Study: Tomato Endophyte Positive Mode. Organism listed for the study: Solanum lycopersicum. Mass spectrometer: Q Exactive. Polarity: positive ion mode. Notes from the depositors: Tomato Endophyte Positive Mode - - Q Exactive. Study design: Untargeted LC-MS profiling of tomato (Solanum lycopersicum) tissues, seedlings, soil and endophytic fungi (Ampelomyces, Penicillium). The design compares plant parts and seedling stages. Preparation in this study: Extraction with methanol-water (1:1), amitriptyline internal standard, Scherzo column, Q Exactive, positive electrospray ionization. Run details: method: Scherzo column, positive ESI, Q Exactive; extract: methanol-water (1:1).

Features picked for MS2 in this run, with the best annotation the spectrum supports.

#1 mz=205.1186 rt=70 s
72.081: 23 (C4H10N+ (C4H7NO4 lost))
74.024: 13 (C2H4NO2+ (C6H13NO2 lost))
82.065: 66 (C5H8N+ (C3H9NO4 lost))
88.040: 11 (C3H6NO2+ (C5H11NO2 lost))
90.055: 6 (C3H8NO2+ (C5H9NO2 lost))
99.092: 14 (C5H11N2+ (C3H6O4 lost))
100.076: 15 (C5H10NO+ (C3H7NO3 lost))
123.092: 18 (C7H11N2+ (CH6O4 lost))
124.040: 10 (C6H6NO2+ (C2H11NO2 lost))
124.076: 6 (C7H10NO+ (CH7NO3 lost))
127.059: 6
128.071: 70 (C6H10NO2+ (C2H7NO2 lost))
139.059: 6
141.102: 100 (C7H13N2O+ (CH2O2 + H2O lost))
142.087: 33 (C7H12NO2+ (CH5NO2 lost))
145.098: 6 (C6H13N2O2+ (C2H4O2 lost))
170.081: 33 (C8H12NO3+ (H2O + NH3 lost))
187.108: 51 (C8H15N2O3+ (H2O lost))
What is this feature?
Ion C8H17N2O4+, likely [M+H]+ of C8H16N2O4; structure open. Estimated probability 0.96.

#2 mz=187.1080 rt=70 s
70.066: 4 (C4H8N+ (C4H7NO3 lost))
74.024: 13 (C2H4NO2+ (C6H11NO lost))
82.065: 54 (C5H8N+ (C3H7NO3 lost))
94.065: 14 (C6H8N+ (C2H7NO3 lost))
99.092: 16 (C5H11N2+ (C3H4O3 lost))
100.076: 4 (C5H10NO+ (C3H5NO2 lost))
123.092: 23 (C7H11N2+ (CH2O2 + H2O lost))
124.076: 7 (C7H10NO+ (CH5NO2 lost))
128.071: 57 (C6H10NO2+ (C2H5NO lost))
141.102: 100 (C7H13N2O+ (CH2O2 lost))
142.087: 11 (C7H12NO2+ (CH3NO lost))
145.098: 6 (C6H13N2O2+ (C2H2O lost))
170.082: 38 (C8H12NO3+ (NH3 lost))
187.108: 55 (C8H15N2O3+ precursor)
What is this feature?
The ion is C8H15N2O3+. Estimated probability 0.99.

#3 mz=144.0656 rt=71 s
70.066: 7 (C4H8N+ (C2H2O3 lost))
84.045: 26 (C4H6NO+ (C2H4O2 lost))
85.029: 92 (C4H5O2+ (C2H5NO lost))
97.029: 5 (C5H5O2+ (CH5NO lost))
98.060: 53 (C5H8NO+ (CH2O2 lost))
116.071: 5 (C5H10NO2+ (CO lost))
126.055: 16 (C6H8NO2+ (H2O lost))
144.066: 100 (C6H10NO3+ precursor)
What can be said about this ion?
The ion is C6H10NO3+. Possibly formed in the source. Estimated probability 0.99.

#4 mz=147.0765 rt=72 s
84.045: 100 (C4H6NO+ (CH5NO2 lost))
102.055: 11 (C4H8NO2+ (CH3NO lost))
119.049: 7
130.050: 45 (C5H8NO3+ (NH3 lost))
What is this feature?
Glutamine, C5H10N2O3, [M+H]+, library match (level 2). SMILES N=C(O)CCC(N)C(=O)O

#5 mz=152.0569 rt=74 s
109.051: 1 (C4H5N4+ (HNCO lost))
110.035: 7 (C4H4N3O+ (CH2N2 lost))
128.046: 4
134.046: 1 (C5H4N5+ (H2O lost))
135.030: 12 (C5H3N4O+ (NH3 lost))
152.057: 100 (C5H6N5O+ precursor)
Which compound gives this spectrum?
guanine, C5H5N5O, [M+H]+, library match (level 2). SMILES c12[nH]cnc1nc(N)nc2O

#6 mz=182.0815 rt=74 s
91.054: 21 (C7H7+ (C2H5NO3 lost))
95.049: 9 (C6H7O+ (C3H5NO2 lost))
119.049: 35 (C8H7O+ (CH5NO2 lost))
123.044: 49 (C7H7O2+ (C2H5NO lost))
136.076: 100 (C8H10NO+ (CH2O2 lost))
147.044: 19 (C9H7O2+ (H2O + NH3 lost))
165.055: 30 (C9H9O3+ (NH3 lost))
Best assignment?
C9H11NO3, seen as [M+H]+. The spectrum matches Tyrosine, NC(Cc1ccc(O)cc1)C(=O)O (MSI level 2).

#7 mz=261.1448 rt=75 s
72.081: 87 (C4H10N+ (C7H11NO5 lost))
84.045: 30 (C4H6NO+ (C7H15NO4 lost))
86.097: 100 (C5H12N+ (C6H9NO5 lost))
102.055: 13 (C4H8NO2+ (C7H13NO3 lost))
130.050: 8 (C5H8NO3+ (C6H13NO2 lost))
144.066: 43 (C6H10NO3+ (C5H11NO2 lost))
148.061: 18 (C5H10NO4+ (C6H11NO lost))
162.077: 69 (C6H12NO4+ (C5H9NO lost))
261.145: 16 (C11H21N2O5+ precursor)
What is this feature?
Ion C11H21N2O5+, likely [M+H]+ of C11H20N2O5; structure open. Likely class: Carboxylic acids and derivatives. Estimated probability 0.95.

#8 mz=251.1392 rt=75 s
72.081: 22 (C4H10N+ (C9H9NO3 lost))
89.108: 18 (C4H13N2+ (C9H6O3 lost))
135.044: 8 (C8H7O2+ (C5H12N2O lost))
145.029: 10
163.039: 100 (C9H7O3+ caffeoyl acylium)
234.113: 16 (C13H16NO3+ (NH3 lost))
251.139: 17 (C13H19N2O3+ precursor)
Best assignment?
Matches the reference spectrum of Caffeoyl putrescin. Formula C13H18N2O3, ion [M+H]+, structure NCCCCNC(=O)C=Cc1ccc(O)c(O)c1.

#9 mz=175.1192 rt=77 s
70.066: 100 (C4H8N+ (C2H7N3O2 lost))
72.081: 12 (C4H10N+ (C2H5N3O2 lost))
84.081: 7 (C5H10N+ (CH5N3O2 lost))
112.076: 13
112.087: 5 (C5H10N3+ (CH5NO2 lost))
116.071: 41 (C5H10NO2+ (CH5N3 lost))
130.098: 17 (C5H12N3O+ (CH3NO lost))
158.093: 13 (C6H12N3O2+ (NH3 lost))
175.119: 36 (C6H15N4O2+ precursor)
What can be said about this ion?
The ion is C6H15N4O2+. Likely class: Carboxylic acids and derivatives. Estimated probability 1.00.

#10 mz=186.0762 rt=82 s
84.045: 14 (C4H6NO+ (C4H6O3 lost))
85.029: 61 (C4H5O2+ (C4H7NO2 lost))
86.097: 5 (C5H12N+ (C3O4 lost))
96.045: 4 (C5H6NO+ (C3H6O3 lost))
98.060: 7 (C5H8NO+ (C3H4O3 lost))
113.048: 5
114.055: 100 (C5H8NO2+ (C3H4O2 lost))
126.055: 26 (C6H8NO2+ (C2H4O2 lost))
127.039: 6 (C6H7O3+ (C2H5NO lost))
138.055: 17 (C7H8NO2+ (CH4O2 lost))
140.002: 9
140.071: 5 (C7H10NO2+ (CH2O2 lost))
144.066: 10 (C6H10NO3+ (C2H2O lost))
158.013: 35
168.067: 6 (C8H10NO3+ (H2O lost))
171.068: 5
176.024: 13
186.077: 34 (C8H12NO4+ precursor)
Identity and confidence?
The ion is C8H12NO4+. Estimated probability 1.00.

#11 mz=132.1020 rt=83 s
84.045: 31 (C4H6NO+ (C2H8O lost))
85.048: 4
86.049: 13
86.097: 100 (C5H12N+ (CH2O2 lost))
Best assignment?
Ion C6H14NO2+, likely [M+H]+ of C6H13NO2; structure open. Estimated probability 0.93.
Structure candidates for C6H13NO2 [M+H]+, most likely first: Leucine, CC(C)CC(N)C(=O)O 44% | Isoleucine, CCC(C)C(N)C(=O)O 5% | none of these 51%

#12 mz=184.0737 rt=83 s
71.073: 5
86.097: 84 (C5H12N+ (H3PO4 lost))
98.984: 9 (H4O4P+ (C5H11N lost))
125.000: 66 (C2H6O4P+ (C3H9N lost))
184.074: 100 (C5H15NO4P+ precursor)
Identity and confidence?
Phosphocholine, C5H15NO4P, [M]+, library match (level 2). SMILES C[N+](C)(C)CCOP(=O)(O)O

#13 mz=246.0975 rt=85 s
81.034: 12 (C5H5O+ (C5H11NO5 lost))
84.045: 59 (C4H6NO+ (C6H10O5 lost))
85.029: 24 (C4H5O2+ (C6H11NO4 lost))
86.097: 17 (C5H12N+ (C5H4O6 lost))
94.065: 13 (C6H8N+ (C4H8O6 lost))
96.045: 46 (C5H6NO+ (C5H10O5 lost))
97.029: 27 (C5H5O2+ (C5H11NO4 lost))
98.060: 31 (C5H8NO+ (C5H8O5 lost))
102.055: 23 (C4H8NO2+ (C6H8O4 lost))
114.055: 31 (C5H8NO2+ (C5H8O4 lost))
122.060: 13 (C7H8NO+ (C3H8O5 lost))
126.055: 22 (C6H8NO2+ (C4H8O4 lost))
144.066: 16 (C6H10NO3+ (C4H6O3 lost))
180.066: 17 (C9H10NO3+ (CH6O3 lost))
182.082: 18 (C9H12NO3+ (CH2O2 + H2O lost))
192.066: 13 (C10H10NO3+ (3 H2O lost))
228.087: 44 (C10H14NO5+ (H2O lost))
246.098: 100 (C10H16NO6+ precursor)
Identity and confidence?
The ion is C10H16NO6+. Estimated probability 0.99.

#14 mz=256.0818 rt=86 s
73.029: 6 (C3H5O2+ (C8H9NO4 lost))
84.045: 9 (C4H6NO+ (C7H8O5 lost))
97.029: 59 (C5H5O2+ (C6H9NO4 lost))
114.055: 8 (C5H8NO2+ (C6H6O4 lost))
124.040: 100 (C6H6NO2+ (C5H8O4 lost))
130.050: 7 (C5H8NO3+ (C6H6O3 lost))
142.050: 10 (C6H8NO3+ (C5H6O3 lost))
150.055: 4 (C8H8NO2+ (C3H6O4 lost))
164.071: 7 (C9H10NO2+ (C2H4O4 lost))
166.087: 6 (C9H12NO2+ (C2H2O4 lost))
168.066: 8 (C8H10NO3+ (C3H4O3 lost))
192.066: 11 (C10H10NO3+ (CH2O2 + H2O lost))
226.072: 8 (C10H12NO5+ (CH2O lost))
238.072: 14 (C11H12NO5+ (H2O lost))
256.082: 19 (C11H14NO6+ precursor)
What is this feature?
The ion is C11H14NO6+. Estimated probability 0.99.

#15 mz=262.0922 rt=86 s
81.034: 52 (C5H5O+ (C5H11NO6 lost))
84.045: 58 (C4H6NO+ (C6H10O6 lost))
85.029: 25 (C4H5O2+ (C6H11NO5 lost))
87.032: 42
97.029: 80 (C5H5O2+ (C5H11NO5 lost))
102.055: 21 (C4H8NO2+ (C6H8O5 lost))
114.055: 23 (C5H8NO2+ (C5H8O5 lost))
130.050: 33 (C5H8NO3+ (C5H8O4 lost))
131.058: 46
134.060: 31 (C8H8NO+ (C2H8O6 lost))
162.055: 27 (C9H8NO2+ (CH8O5 lost))
180.066: 100 (C9H10NO3+ (CH6O4 lost))
198.077: 26 (C9H12NO4+ (CH2O2 + H2O lost))
208.061: 15 (C10H10NO4+ (3 H2O lost))
216.087: 47 (C9H14NO5+ (CH2O2 lost))
226.072: 57 (C10H12NO5+ (2 H2O lost))
244.082: 42 (C10H14NO6+ (H2O lost))
262.092: 64 (C10H16NO7+ precursor)
Annotation?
The ion is C10H16NO7+. Estimated probability 0.94.

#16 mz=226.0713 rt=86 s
81.034: 10 (C5H5O+ (C5H7NO4 lost))
84.045: 30 (C4H6NO+ (C6H6O4 lost))
85.029: 9 (C4H5O2+ (C6H7NO3 lost))
94.029: 7 (C5H4NO+ (C5H8O4 lost))
95.013: 6 (C5H3O2+ (C5H9NO3 lost))
96.045: 12 (C5H6NO+ (C5H6O4 lost))
97.029: 34 (C5H5O2+ (C5H7NO3 lost))
106.065: 13 (C7H8N+ (C3H4O5 lost))
119.049: 6 (C8H7O+ (C2H5NO4 lost))
130.050: 12 (C5H8NO3+ (C5H4O2 lost))
134.060: 100 (C8H8NO+ (C2H4O4 lost))
136.076: 12 (C8H10NO+ (C2H2O4 lost))
162.055: 54 (C9H8NO2+ (CH2O2 + H2O lost))
180.066: 45 (C9H10NO3+ (CH2O2 lost))
208.061: 52 (C10H10NO4+ (H2O lost))
226.072: 58 (C10H12NO5+ precursor)
Annotation?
The ion is C10H12NO5+. Estimated probability 1.00.

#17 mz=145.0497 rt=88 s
71.050: 24 (C4H7O+ (C2H2O3 lost))
81.034: 10 (C5H5O+ (CH2O2 + H2O lost))
83.013: 10 (C4H3O2+ (C2H6O2 lost))
85.029: 20 (C4H5O2+ (C2H4O2 lost))
97.029: 7 (C5H5O2+ (CH4O2 lost))
99.044: 100 (C5H7O2+ (CH2O2 lost))
101.024: 6 (C4H5O3+ (C2H4O lost))
122.020: 5
127.039: 22 (C6H7O3+ (H2O lost))
145.050: 21 (C6H9O4+ precursor)
Identity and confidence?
The ion is C6H9O4+. Estimated probability 1.00.

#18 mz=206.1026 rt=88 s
84.045: 100 (C4H6NO+ (C4H10O4 lost))
85.029: 12 (C4H5O2+ (C4H11NO3 lost))
96.081: 80 (C6H10N+ (C2H6O5 lost))
102.055: 7 (C4H8NO2+ (C4H8O3 lost))
124.076: 60 (C7H10NO+ (CH6O4 lost))
142.087: 91 (C7H12NO2+ (CH2O2 + H2O lost))
160.097: 87 (C7H14NO3+ (CH2O2 lost))
170.082: 78 (C8H12NO3+ (2 H2O lost))
188.092: 16 (C8H14NO4+ (H2O lost))
206.103: 60 (C8H16NO5+ precursor)
Which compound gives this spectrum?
Ion C8H16NO5+, likely [M+H]+ of C8H15NO5; structure open. Likely class: Carboxylic acids and derivatives. Estimated probability 1.00.

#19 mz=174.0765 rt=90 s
70.066: 6 (C4H8N+ (C3H4O4 lost))
84.045: 100 (C4H6NO+ (C3H6O3 lost))
85.029: 13
86.060: 9 (C4H8NO+ (C3H4O3 lost))
91.039: 5
96.045: 4
114.055: 73 (C5H8NO2+ (C2H4O2 lost))
115.039: 6
128.071: 13 (C6H10NO2+ (CH2O2 lost))
174.076: 22 (C7H12NO4+ precursor)
Which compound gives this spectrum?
Level 3: related to the [M+H]+ ion of N-acetyl-dl-glutamic acid, CC(=O)NC(CCC(=O)O)C(=O)O, with -O (-15.9949 Da). 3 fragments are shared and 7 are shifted. So [M+H]+ of C7H11NO4. The formula is firmer than the structure.

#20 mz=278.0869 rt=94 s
88.040: 37 (C3H6NO2+ (C7H10O6 lost))
97.029: 59 (C5H5O2+ (C5H11NO6 lost))
100.039: 20 (C4H6NO2+ (C6H10O6 lost))
112.039: 33 (C5H6NO2+ (C5H10O6 lost))
116.034: 17 (C4H6NO3+ (C6H10O5 lost))
122.060: 19 (C7H8NO+ (C3H8O7 lost))
127.039: 27 (C6H7O3+ (C4H9NO5 lost))
128.034: 28 (C5H6NO3+ (C5H10O5 lost))
134.045: 66 (C4H8NO4+ (C6H8O4 lost))
143.058: 33
146.045: 33 (C5H8NO4+ (C5H8O4 lost))
154.050: 23 (C7H8NO3+ (C3H8O5 lost))
166.050: 31 (C8H8NO3+ (C2H8O5 lost))
194.045: 39 (C9H8NO4+ (CH8O4 lost))
212.056: 79 (C9H10NO5+ (CH6O3 lost))
232.082: 17 (C9H14NO6+ (CH2O2 lost))
260.077: 100 (C10H14NO7+ (H2O lost))
278.087: 45 (C10H16NO8+ precursor)
What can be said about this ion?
The ion is C10H16NO8+. Estimated probability 0.98.

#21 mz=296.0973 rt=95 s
88.040: 30 (C3H6NO2+)
97.029: 40 (C5H5O2+ (C5H13NO7 lost))
100.040: 13 (C4H6NO2+ (C6H12O7 lost))
112.039: 18 (C5H6NO2+ (C5H12O7 lost))
116.034: 15 (C4H6NO3+ (C6H12O6 lost))
122.060: 12 (C7H8NO+ (C3H10O8 lost))
127.039: 20 (C6H7O3+ (C4H11NO6 lost))
128.034: 21 (C5H6NO3+ (C5H12O6 lost))
134.045: 64 (C4H8NO4+ (C6H10O5 lost))
143.058: 25
146.045: 27 (C5H8NO4+ (C5H10O5 lost))
154.050: 15 (C7H8NO3+ (C3H10O6 lost))
166.050: 23 (C8H8NO3+ (C2H10O6 lost))
194.045: 26 (C9H8NO4+ (CH10O5 lost))
212.056: 64 (C9H10NO5+ (CH8O4 lost))
232.082: 15 (C9H14NO6+ (CH2O2 + H2O lost))
260.077: 99 (C10H14NO7+ (2 H2O lost))
278.087: 100 (C10H16NO8+ (H2O lost))
What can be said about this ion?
Ion C10H18NO9+, likely [M+H]+ of C10H17NO9; structure open. Estimated probability 1.00.
Structure candidates for C10H17NO9 [M+H]+, most likely first: O=C(O)CC(NCC(=O)C(O)C(O)C(O)CO)C(=O)O 27% | O=C(O)CC(NCC1(O)OC(CO)C(O)C1O)C(=O)O 6% | none of these 67%

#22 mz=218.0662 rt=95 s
73.029: 5 (C3H5O2+ (C5H7NO4 lost))
84.045: 100 (C4H6NO+ (C4H6O5 lost))
85.029: 15 (C4H5O2+ (C4H7NO4 lost))
97.029: 8 (C5H5O2+ (C3H7NO4 lost))
99.008: 23 (C4H3O3+ (C4H9NO3 lost))
113.024: 7 (C5H5O3+ (C3H7NO3 lost))
114.055: 6 (C5H8NO2+ (C3H4O4 lost))
117.018: 4 (C4H5O4+ (C4H7NO2 lost))
126.055: 5 (C6H8NO2+ (C2H4O4 lost))
126.092: 12
136.040: 4 (C7H6NO2+ (CH6O4 lost))
154.087: 36
156.066: 24 (C7H10NO3+ (CH2O3 lost))
164.035: 4 (C8H6NO3+ (3 H2O lost))
172.097: 9
200.055: 4 (C8H10NO5+ (H2O lost))
200.092: 5
218.065: 28 (C8H12NO6+ precursor)
Identity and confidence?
The ion is C8H12NO6+. Estimated probability 0.97.
Structure candidates, most likely first: CC1=NC2C(O1)OC(C(=O)O)C(O)C2O as [M+H]+ 9% | C#CNC1OC(C(=O)O)C(O)C(O)C1O as [M+H]+ (in silico) 6% | N-acetyl-3,4,5,6-tetrahydroxyoxane-2-carboxamide, CC(=O)NC(=O)C1OC(O)C(O)C(O)C1O as [M+H-H2O]+ 3% | none of these 82%

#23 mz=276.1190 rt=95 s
84.045: 67 (C4H6NO+ (C6H12N2O5 lost))
101.071: 9 (C4H9N2O+ (C6H9NO5 lost))
102.055: 4 (C4H8NO2+ (C6H10N2O4 lost))
130.050: 100 (C5H8NO3+ (C5H10N2O3 lost))
147.077: 53 (C5H11N2O3+ (C5H7NO3 lost))
168.066: 5 (C8H10NO3+ (C2H8N2O3 lost))
276.119: 6 (C10H18N3O6+ precursor)
What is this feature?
Level 2: gamma-Glutamylglutamine | C10H17N3O6 | [M+H]+ | NC(=O)CCC(NC(=O)CCC(N)C(=O)O)C(=O)O Ambiguous: Glu-Gln (NC(=O)CCC(NC(=O)C(N)CCC(=O)O)C(=O)O) fits too.

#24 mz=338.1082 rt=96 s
81.034: 15 (C5H5O+)
84.045: 41 (C4H6NO+)
85.029: 23 (C4H5O2+)
97.029: 19 (C5H5O2+)
102.055: 15 (C4H8NO2+)
109.029: 17 (C6H5O2+)
114.055: 20 (C5H8NO2+)
126.055: 22 (C6H8NO2+)
130.050: 20 (C5H8NO3+)
134.060: 15 (C8H8NO+)
164.071: 14 (C9H10NO2+ (C3H10O8 lost))
192.066: 63 (C10H10NO3+ (C2H10O7 lost))
226.072: 17 (C10H12NO5+ (C2H8O5 lost))
238.071: 55 (C11H12NO5+ (CH8O5 lost))
274.092: 21 (C11H16NO7+ (CH2O2 + H2O lost))
302.087: 66 (C12H16NO8+ (2 H2O lost))
320.098: 100 (C12H18NO9+ (H2O lost))
338.109: 13 (C12H20NO10+ precursor)
Which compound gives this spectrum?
Ion C12H20NO10+, likely [M+H]+ of C12H19NO10; structure open. Estimated probability 0.98.

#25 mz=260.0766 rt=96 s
82.029: 13 (C4H4NO+ (C6H10O6 lost))
88.040: 7 (C3H6NO2+ (C7H8O5 lost))
95.049: 15 (C6H7O+ (C4H7NO6 lost))
96.044: 18 (C5H6NO+ (C5H8O6 lost))
97.029: 100 (C5H5O2+ (C5H9NO5 lost))
112.040: 67 (C5H6NO2+ (C5H8O5 lost))
122.060: 31 (C7H8NO+ (C3H6O6 lost))
124.040: 8 (C6H6NO2+ (C4H8O5 lost))
143.058: 49
152.034: 22 (C7H6NO3+ (C3H8O4 lost))
154.050: 36 (C7H8NO3+ (C3H6O4 lost))
166.050: 47 (C8H8NO3+ (C2H6O4 lost))
194.045: 50 (C9H8NO4+ (CH6O3 lost))
196.061: 8 (C9H10NO4+ (CH2O2 + H2O lost))
200.056: 11 (C8H10NO5+ (C2H4O2 lost))
212.056: 63 (C9H10NO5+ (CH4O2 lost))
214.071: 11 (C9H12NO5+ (CH2O2 lost))
260.077: 55 (C10H14NO7+ precursor)
Annotation?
The ion is C10H14NO7+. Estimated probability 0.99.

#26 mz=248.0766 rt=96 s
85.029: 14 (C4H5O2+ (C5H9NO5 lost))
87.032: 46
88.040: 29 (C3H6NO2+ (C6H8O5 lost))
96.045: 17 (C5H6NO+ (C4H8O6 lost))
122.060: 66 (C7H8NO+ (C2H6O6 lost))
131.058: 54
142.050: 30 (C6H8NO3+ (C3H6O4 lost))
148.040: 27 (C8H6NO2+ (CH8O5 lost))
152.035: 15 (C7H6NO3+ (C2H8O4 lost))
166.050: 100 (C8H8NO3+ (CH6O4 lost))
168.066: 31 (C8H10NO3+ (CH4O4 lost))
184.061: 16 (C8H10NO4+ (CH2O2 + H2O lost))
188.056: 16 (C7H10NO5+ (C2H4O2 lost))
194.045: 25 (C9H8NO4+ (3 H2O lost))
202.071: 38 (C8H12NO5+ (CH2O2 lost))
212.056: 46 (C9H10NO5+ (2 H2O lost))
230.066: 86 (C9H12NO6+ (H2O lost))
248.077: 44 (C9H14NO7+ precursor)
Which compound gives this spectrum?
The ion is C9H14NO7+. Estimated probability 1.00.

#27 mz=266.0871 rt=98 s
87.032: 24
88.040: 23 (C3H6NO2+ (C6H10O6 lost))
97.029: 15 (C5H5O2+ (C4H11NO6 lost))
122.060: 45 (C7H8NO+ (C2H8O7 lost))
131.058: 31
134.045: 18 (C4H8NO4+ (C5H8O4 lost))
136.062: 13
142.050: 18 (C6H8NO3+ (C3H8O5 lost))
148.039: 17 (C8H6NO2+ (CH10O6 lost))
166.050: 77 (C8H8NO3+ (CH8O5 lost))
168.066: 25 (C8H10NO3+ (CH6O5 lost))
184.061: 15 (C8H10NO4+ (CH6O4 lost))
194.045: 21 (C9H8NO4+ (H8O4 lost))
202.071: 29 (C8H12NO5+ (CH2O2 + H2O lost))
212.056: 38 (C9H10NO5+ (3 H2O lost))
230.066: 100 (C9H12NO6+ (2 H2O lost))
248.077: 90 (C9H14NO7+ (H2O lost))
248.113: 30
Best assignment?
Ion C9H16NO8+, likely [M+H]+ of C9H15NO8; structure open. Estimated probability 0.99.
Structure candidates for C9H15NO8 [M+H]+, most likely first: O=C(O)CC(NCC(=O)C(O)C(O)CO)C(=O)O (in silico) 14% | O=C(O)CC(NCC1(O)OCC(O)C1O)C(=O)O (in silico) 3% | none of these 83%

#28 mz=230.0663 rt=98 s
79.055: 17 (C6H7+ (C3H5NO6 lost))
80.050: 18 (C5H6N+ (C4H6O6 lost))
81.034: 15 (C5H5O+ (C4H7NO5 lost))
94.065: 18 (C6H8N+ (C3H4O6 lost))
96.045: 19 (C5H6NO+ (C4H6O5 lost))
97.029: 23 (C5H5O2+ (C4H7NO4 lost))
120.045: 21 (C7H6NO+ (C2H6O5 lost))
122.060: 81 (C7H8NO+ (C2H4O5 lost))
124.040: 15 (C6H6NO2+ (C3H6O4 lost))
148.040: 36 (C8H6NO2+ (CH6O4 lost))
152.034: 18 (C7H6NO3+ (C2H6O3 lost))
155.974: 15
156.018: 17
166.050: 100 (C8H8NO3+ (CH2O2 + H2O lost))
168.066: 23 (C8H10NO3+ (CH2O3 lost))
194.045: 21 (C9H8NO4+ (2 H2O lost))
212.056: 29 (C9H10NO5+ (H2O lost))
230.066: 33 (C9H12NO6+ precursor)
Annotation?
The ion is C9H12NO6+. Estimated probability 1.00.

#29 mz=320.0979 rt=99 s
84.045: 51 (C4H6NO+)
85.029: 25 (C4H5O2+)
109.029: 22 (C6H5O2+)
114.055: 21 (C5H8NO2+)
126.055: 17 (C6H8NO2+ (C6H10O7 lost))
164.035: 28 (C8H6NO3+ (C4H12O6 lost))
164.071: 24 (C9H10NO2+ (C3H8O7 lost))
170.045: 32 (C7H8NO4+ (C5H10O5 lost))
176.035: 24 (C9H6NO3+ (C3H12O6 lost))
192.066: 100 (C10H10NO3+ (C2H8O6 lost))
212.056: 56 (C9H10NO5+ (C3H8O4 lost))
222.040: 38 (C10H8NO5+ (C2H10O4 lost))
230.066: 18 (C9H12NO6+ (C3H6O3 lost))
238.071: 83 (C11H12NO5+ (CH6O4 lost))
258.061: 74 (C10H12NO7+ (C2H6O2 lost))
274.092: 28 (C11H16NO7+ (CH2O2 lost))
302.087: 43 (C12H16NO8+ (H2O lost))
320.099: 35 (C12H18NO9+ precursor)
Which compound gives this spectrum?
The ion is C12H18NO9+. Estimated probability 0.99. May be an in-source fragment of 24.
